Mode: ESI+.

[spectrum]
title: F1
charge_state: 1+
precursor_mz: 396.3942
> 59.0611 100 (C2H7N2+);
> 64.9103 7;
> 64.9709 8;
> 65.0606 6;
> 80.0134 8 (C4H2NO+);
> 115.9267 6;
> 116.8492 7;
> 179.8084 7;
> 212.0950 14;
> 238.7286 7;
> 389.2534 8
Interpretation: Ion formula C24H50N3O+; adduct and structure open. This ion alone may not settle the call. Observed at 15.0 min. Energy setting: 35.

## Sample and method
Species: Bacteroides thetaiotaomicron
Instrument: Thermo Q-Exactive HF
Strain: ATCC 29148
Method: HILIC-HRMS
Time: 24 h
Treatment: 13C-labelled inulin tracer
Material: microbial cells
Study: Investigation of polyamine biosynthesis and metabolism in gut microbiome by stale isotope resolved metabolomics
